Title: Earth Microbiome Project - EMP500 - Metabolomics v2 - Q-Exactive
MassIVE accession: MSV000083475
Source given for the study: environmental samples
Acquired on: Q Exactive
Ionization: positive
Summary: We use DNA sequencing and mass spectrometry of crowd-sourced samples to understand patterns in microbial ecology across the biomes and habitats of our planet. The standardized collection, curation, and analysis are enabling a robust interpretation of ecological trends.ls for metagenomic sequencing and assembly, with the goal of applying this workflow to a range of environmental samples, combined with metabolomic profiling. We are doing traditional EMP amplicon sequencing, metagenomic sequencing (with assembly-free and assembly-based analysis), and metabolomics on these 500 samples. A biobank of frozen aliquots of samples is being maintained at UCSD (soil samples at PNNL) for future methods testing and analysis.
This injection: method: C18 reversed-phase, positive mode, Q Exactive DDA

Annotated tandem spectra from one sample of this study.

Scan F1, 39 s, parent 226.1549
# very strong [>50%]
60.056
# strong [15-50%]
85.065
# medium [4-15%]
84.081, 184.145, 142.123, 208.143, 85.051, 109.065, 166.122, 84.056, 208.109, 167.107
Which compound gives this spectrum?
Main product ions: 184.145 C9H18N3O+, 142.123 C8H16NO+, 85.065 C5H9O+, 84.081 C5H10N+. Ion formula C11H20N3O2+; adduct and structure open. (p = 0.99)

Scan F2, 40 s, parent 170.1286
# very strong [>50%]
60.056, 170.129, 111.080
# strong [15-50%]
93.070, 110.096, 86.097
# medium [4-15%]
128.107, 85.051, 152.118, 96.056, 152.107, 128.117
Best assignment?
Main product ions: 111.080 C7H11O+, 110.096 C7H12N+, 93.070 C7H9+. Ion formula C8H16N3O+; adduct and structure open. (p = 0.99)

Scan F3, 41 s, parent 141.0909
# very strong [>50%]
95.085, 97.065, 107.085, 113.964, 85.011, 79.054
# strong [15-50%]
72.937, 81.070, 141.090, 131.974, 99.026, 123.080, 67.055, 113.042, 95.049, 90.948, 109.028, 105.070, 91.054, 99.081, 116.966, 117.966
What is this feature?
Fragments: 97.065 C6H9O+, 95.085 C7H11+, 81.070 C6H9+, 79.054 C6H7+. Ion formula C8H13O2+; adduct and structure open. (p = 0.99).
Chance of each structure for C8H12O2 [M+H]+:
Dimedone, CC1(C)CC(=O)CC(=O)C1: 0.06
Vinylcyclohexene dioxide, C1CC2OC2CC1C1CO1: 0.06
CC1CCOC=CC(=O)C1 (in silico): 0.04
3a-methyl-4,5,6,6a-tetrahydro-3H-cyclopenta[b]furan-2-one, CC12CCCC1OC(=O)C2: 0.04
not listed: 0.80

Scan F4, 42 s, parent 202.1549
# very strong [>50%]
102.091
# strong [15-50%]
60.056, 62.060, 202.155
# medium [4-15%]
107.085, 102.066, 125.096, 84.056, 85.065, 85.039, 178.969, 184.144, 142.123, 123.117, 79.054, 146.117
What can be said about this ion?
Peaks explained: 125.096 C8H13O+, 107.085 C8H11+, 102.091 C5H12NO+, 102.066 C3H8N3O+, 84.056 C3H6N3+, 62.060 C2H8NO+. Ion formula C9H20N3O2+; adduct and structure open. (p = 0.98)

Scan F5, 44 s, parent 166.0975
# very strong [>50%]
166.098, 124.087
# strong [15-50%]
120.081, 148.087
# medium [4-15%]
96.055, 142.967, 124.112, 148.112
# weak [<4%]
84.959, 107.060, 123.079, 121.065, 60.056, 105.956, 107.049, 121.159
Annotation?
Fragments: 148.087 C8H10N3+, 124.087 C6H10N3+. Likely formula C8H11N3O ([M+H]+, ion C8H12N3O+). (p = 0.93).
Chance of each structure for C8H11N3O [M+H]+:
N-(4,6-dimethylpyrimidin-2-yl)acetamide, CC(=O)Nc1nc(C)cc(C)n1: 0.14
N-(2,4-diaminophenyl)acetamide, CC(=O)Nc1ccc(N)cc1N: 0.03
not listed: 0.83

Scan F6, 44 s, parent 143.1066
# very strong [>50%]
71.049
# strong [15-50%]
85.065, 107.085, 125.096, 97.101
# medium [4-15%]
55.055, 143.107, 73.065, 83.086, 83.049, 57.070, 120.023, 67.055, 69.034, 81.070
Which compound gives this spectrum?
Likely formula C8H14O2 ([M+H]+, ion C8H15O2+). (p = 0.89)

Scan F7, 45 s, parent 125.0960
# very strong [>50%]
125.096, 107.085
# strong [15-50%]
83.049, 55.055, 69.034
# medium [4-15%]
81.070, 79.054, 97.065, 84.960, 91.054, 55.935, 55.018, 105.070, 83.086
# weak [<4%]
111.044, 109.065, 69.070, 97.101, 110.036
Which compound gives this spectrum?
Peaks explained: 107.085 C8H11+, 83.049 C5H7O+. Ion formula C8H13O+; adduct and structure open. (p = 1.00) Possibly an in-source product of F6.

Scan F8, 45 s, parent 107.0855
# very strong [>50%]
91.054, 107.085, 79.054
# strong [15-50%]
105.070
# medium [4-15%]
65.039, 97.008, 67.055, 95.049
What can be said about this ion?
Assigned ions: 91.054 C7H7+, 79.054 C6H7+, 67.055 C5H7+, 65.039 C5H5+. Ion formula C8H11+; adduct and structure open. (p = 1.00)

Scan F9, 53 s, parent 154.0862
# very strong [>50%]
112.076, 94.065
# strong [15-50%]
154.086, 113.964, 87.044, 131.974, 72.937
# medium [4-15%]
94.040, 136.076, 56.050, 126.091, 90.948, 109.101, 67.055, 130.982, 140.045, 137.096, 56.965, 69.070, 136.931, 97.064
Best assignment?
Assigned ions: 112.076 C6H10NO+, 94.065 C6H8N+. Ion formula C8H12NO2+; adduct and structure open. (p = 1.00)

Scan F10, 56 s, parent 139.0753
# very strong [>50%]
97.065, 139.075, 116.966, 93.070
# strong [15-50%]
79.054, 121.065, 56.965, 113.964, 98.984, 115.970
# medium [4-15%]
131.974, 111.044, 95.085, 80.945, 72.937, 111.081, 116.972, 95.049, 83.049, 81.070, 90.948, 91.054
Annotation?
Fragments: 97.065 C6H9O+, 93.070 C7H9+. Ion formula C8H11O2+; adduct and structure open. (p = 0.98)

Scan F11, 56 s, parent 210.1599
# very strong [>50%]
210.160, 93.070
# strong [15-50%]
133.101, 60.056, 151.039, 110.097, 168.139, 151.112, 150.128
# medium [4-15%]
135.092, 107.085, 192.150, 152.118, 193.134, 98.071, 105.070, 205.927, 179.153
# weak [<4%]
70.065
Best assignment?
Ion formula C11H20N3O+; adduct and structure open. (p = 0.95)

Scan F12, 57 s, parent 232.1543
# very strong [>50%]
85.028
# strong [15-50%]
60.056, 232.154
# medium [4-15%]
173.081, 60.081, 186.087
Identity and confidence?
Fragments: 173.081 C8H13O4+, 85.028 C4H5O2+, 60.081 C3H10N+. acylcarnitine; CAR 4:0; C11H21NO4; [M+H]+.

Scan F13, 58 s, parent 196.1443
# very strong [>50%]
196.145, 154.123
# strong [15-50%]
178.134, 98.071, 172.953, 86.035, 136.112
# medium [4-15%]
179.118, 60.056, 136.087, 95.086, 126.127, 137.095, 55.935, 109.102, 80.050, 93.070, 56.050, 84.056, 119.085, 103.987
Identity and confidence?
Fragment formulas: 178.134 C10H16N3+, 154.123 C9H16NO+. Ion formula C10H18N3O+; adduct and structure open. (p = 0.95)

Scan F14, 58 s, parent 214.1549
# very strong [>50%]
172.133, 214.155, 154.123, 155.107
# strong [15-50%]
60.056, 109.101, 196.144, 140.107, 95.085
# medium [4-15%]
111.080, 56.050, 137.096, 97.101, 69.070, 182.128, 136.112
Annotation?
Fragments: 172.133 C9H18NO2+, 155.107 C9H15O2+, 154.123 C9H16NO+. Ion formula C10H20N3O2+; adduct and structure open. (p = 1.00)

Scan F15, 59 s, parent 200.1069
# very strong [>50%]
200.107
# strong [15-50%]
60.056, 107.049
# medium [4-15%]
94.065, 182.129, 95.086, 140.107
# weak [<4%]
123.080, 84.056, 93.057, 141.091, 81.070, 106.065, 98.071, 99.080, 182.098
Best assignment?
Main product ions: 107.049 C7H7O+, 94.065 C6H8N+. Likely formula C13H13NO ([M+H]+, ion C13H14NO+). (p = 1.00).
Chance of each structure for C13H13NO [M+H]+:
4-(2-pyridin-2-ylethyl)phenol, Oc1ccc(CCc2ccccn2)cc1: 0.18
not listed: 0.82

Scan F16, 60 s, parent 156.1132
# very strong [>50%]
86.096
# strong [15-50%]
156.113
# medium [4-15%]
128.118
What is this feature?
Assigned ions: 128.118 C6H14N3+, 86.096 C5H12N+. Likely formula C7H13N3O ([M+H]+, ion C7H14N3O+). (p = 0.98).
Chance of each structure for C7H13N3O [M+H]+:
2-amino-4-butyl-1,4-dihydroimidazol-5-one, CCCCC1N=C(N)NC1=O: 0.15
2-amino-4,4-diethyl-1H-imidazol-5-one, CCC1(CC)N=C(N)NC1=O: 0.10
2-amino-4-(2-methylpropyl)-1,4-dihydroimidazol-5-one, CC(C)CC1N=C(N)NC1=O: 0.05
not listed: 0.70

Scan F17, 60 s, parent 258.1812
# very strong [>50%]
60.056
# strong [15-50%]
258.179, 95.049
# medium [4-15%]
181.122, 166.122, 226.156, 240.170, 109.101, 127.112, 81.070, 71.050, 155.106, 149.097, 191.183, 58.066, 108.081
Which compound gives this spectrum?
Main product ions: 181.122 C11H17O2+, 95.049 C6H7O+. Best ion formula, uncertain: C12H24N3O3+. (p = 0.66)

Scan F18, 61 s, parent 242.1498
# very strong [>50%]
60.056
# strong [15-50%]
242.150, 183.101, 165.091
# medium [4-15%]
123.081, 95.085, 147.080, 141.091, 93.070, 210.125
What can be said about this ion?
Assigned ions: 183.101 C10H15O3+, 165.091 C10H13O2+, 123.081 C8H11O+. Likely formula C11H19N3O3 ([M+H]+, ion C11H20N3O3+). (p = 0.74)

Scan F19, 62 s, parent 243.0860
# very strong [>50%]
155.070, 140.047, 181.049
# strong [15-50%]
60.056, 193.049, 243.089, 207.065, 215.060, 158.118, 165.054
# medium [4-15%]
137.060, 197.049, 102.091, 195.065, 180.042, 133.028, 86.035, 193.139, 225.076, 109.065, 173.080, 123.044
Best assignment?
Fragment formulas: 193.049 C10H9O4+, 181.049 C9H9O4+, 155.070 C8H11O3+. Likely formula C11H14O6 ([M+H]+, ion C11H15O6+). Likely class: Organooxygen compounds. (p = 0.96).
Chance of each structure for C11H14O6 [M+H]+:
2,3-dihydroxy-1-(4-hydroxy-3,5-dimethoxyphenyl)propan-1-one, COc1cc(C(=O)C(O)CO)cc(OC)c1O: 0.48
methyl 2-hydroxy-2-(4-hydroxy-3,5-dimethoxyphenyl)acetate, COC(=O)C(O)c1cc(OC)c(O)c(OC)c1: 0.04
not listed: 0.48

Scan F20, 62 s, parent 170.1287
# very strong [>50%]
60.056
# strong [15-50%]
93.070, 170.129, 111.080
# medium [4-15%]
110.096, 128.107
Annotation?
Peaks explained: 111.080 C7H11O+, 110.096 C7H12N+, 93.070 C7H9+. Ion formula C8H16N3O+; adduct and structure open. (p = 0.99)
